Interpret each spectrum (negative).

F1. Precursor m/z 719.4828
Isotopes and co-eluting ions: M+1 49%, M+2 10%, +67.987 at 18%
79.942 2 / 115.019 1 / 115.960 1 / 152.994 8 C3H6O5P- / 171.004 2 / 180.136 1 / 222.983 1 / 242.942 2
253.215 100 C16H29O2- / 255.231 37 C16H31O2- / 281.248 2 / 378.911 1 / 389.202 1 / 391.222 5 C19H36O6P- / 465.257 3 / 483.268 4 C22H44O9P-
717.760 1 / 719.482 63 precursor
ID: PG 16:0_16:1, C38H73O10P, [M-H]-; phosphatidylglycerol (or its isomer BMP) by its class-specific fragments. Observed at 8.1 min. Energy setting: 25.

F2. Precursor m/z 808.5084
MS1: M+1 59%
78.957 27 O3P- / 96.968 4 / 110.940 4 / 152.994 51 C3H6O5P- / 177.168 4 / 201.223 3 / 255.231 25 C16H31O2- / 281.247 100 C18H33O2-
303.232 25 C20H31O2- / 329.247 7 C22H33O2- / 331.343 4 / 391.226 15 C26H31O3- / 392.222 5 / 409.235 4 / 417.239 72 / 435.249 28 C21H40O7P-
438.373 5 / 439.222 8 C23H36O6P- / 603.987 4 / 721.478 77 C41H70O8P- loss of C3H5NO2 / 783.868 4 / 808.510 26 precursor
ID: phosphatidylserine; PS 18:1_20:4; C44H76NO10P; [M-H]-. Observed at 8.2 min. Energy setting: 25.

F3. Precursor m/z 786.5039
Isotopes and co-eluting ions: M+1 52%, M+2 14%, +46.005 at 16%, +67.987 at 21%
84.112 2 / 126.928 3 / 140.010 6 C2H7NO4P- / 144.890 2 / 196.036 5 C5H11NO5P- / 215.830 3 / 229.194 5 C17H25- / 279.231 100 C18H31O2-
283.241 37 C21H31- / 292.966 3 / 327.231 92 C22H31O2- / 351.957 2 / 445.839 3 / 476.275 15 C23H43NO7P- / 494.399 3 / 524.276 3
748.937 3 / 786.503 31 precursor
ID: Head-group and chain ions give phosphatidylethanolamine: PE 18:2_22:6, C45H74NO8P, [M-H]-. Chain lengths come from the fragments; sn-positions and double-bond positions are open. Observed at 8.2 min. Energy setting: 25.

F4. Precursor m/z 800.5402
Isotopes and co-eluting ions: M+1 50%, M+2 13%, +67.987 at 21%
168.041 2 / 224.067 1 / 253.215 35 C16H29O2- / 279.231 100 C18H31O2- / 478.291 6 C23H45NO7P- / 740.519 43 C41H75NO8P- loss of C2H4O2
ID: Level 3: PC 16:1_18:2 | C42H78NO8P | [M+HCOO]-. Observed at 8.2 min. Energy setting: 25.

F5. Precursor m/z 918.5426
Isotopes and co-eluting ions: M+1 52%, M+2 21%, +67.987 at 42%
112.984 100 C2H2NaO4- / 144.882 2 / 165.199 2 / 302.366 2 / 303.230 3 / 385.840 2 / 389.056 2 / 479.661 2
532.245 2 / 790.521 2 / 848.042 2 / 860.532 4
ID: The ion is C48H82NNaO12P-. This ion alone may not settle the call. Observed at 8.2 min. Energy setting: 25.

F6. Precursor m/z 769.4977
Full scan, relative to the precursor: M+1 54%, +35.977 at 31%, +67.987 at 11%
115.901 5 / 152.993 7 / 188.125 5 / 231.118 9 / 255.231 34 C16H31O2- / 256.050 5 / 259.242 6 C19H31- / 303.230 100 C20H31O2-
306.706 5 / 483.268 6 C22H44O9P- / 769.498 63 precursor
ID: Head-group and chain ions give phosphatidylglycerol (or its isomer BMP): PG 16:0_20:4, C42H75O10P, [M-H]-. Observed at 8.2 min. Energy setting: 25.

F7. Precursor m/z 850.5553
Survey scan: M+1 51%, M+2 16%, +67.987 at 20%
168.041 3 / 224.068 2 / 259.241 7 C19H31- / 279.231 42 C18H31O2- / 303.231 100 C20H31O2- / 486.296 1 / 504.305 7 C25H47NO7P- / 790.534 42 C45H77NO8P- loss of C2H4O2
790.704 1
ID: Lipid: PC 18:2_20:4 (C46H80NO8P, [M+HCOO]-). Observed at 8.2 min. Energy setting: 25.

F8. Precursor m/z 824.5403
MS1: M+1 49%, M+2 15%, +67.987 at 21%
84.946 2 / 168.042 3 / 203.178 3 / 224.067 3 / 253.215 2 / 255.231 47 C16H31O2- / 257.225 17 C19H29- / 301.215 100 C20H29O2-
301.255 2 / 303.230 3 / 331.264 1 / 462.297 2 / 480.307 12 / 764.357 2 / 764.518 56 C43H75NO8P- loss of C2H4O2
ID: Fragments are those of a phosphatidylcholine. Mass fits PC 16:0_20:5, C44H78NO8P, as [M+HCOO]-. Observed at 8.3 min. Energy setting: 25.

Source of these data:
Sample origin: Mus musculus
MS platform: Thermo Q Exactive Plus Orbitrap
Preparation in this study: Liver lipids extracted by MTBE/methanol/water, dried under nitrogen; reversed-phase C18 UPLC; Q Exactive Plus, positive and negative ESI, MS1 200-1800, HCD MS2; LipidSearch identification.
Sample metadata: genotype: LBP overexpression knock-in (LBP KI/KI); treatment: normal diet; method: negative mode, reversed phase C18; material: liver; time: 16 weeks
Title: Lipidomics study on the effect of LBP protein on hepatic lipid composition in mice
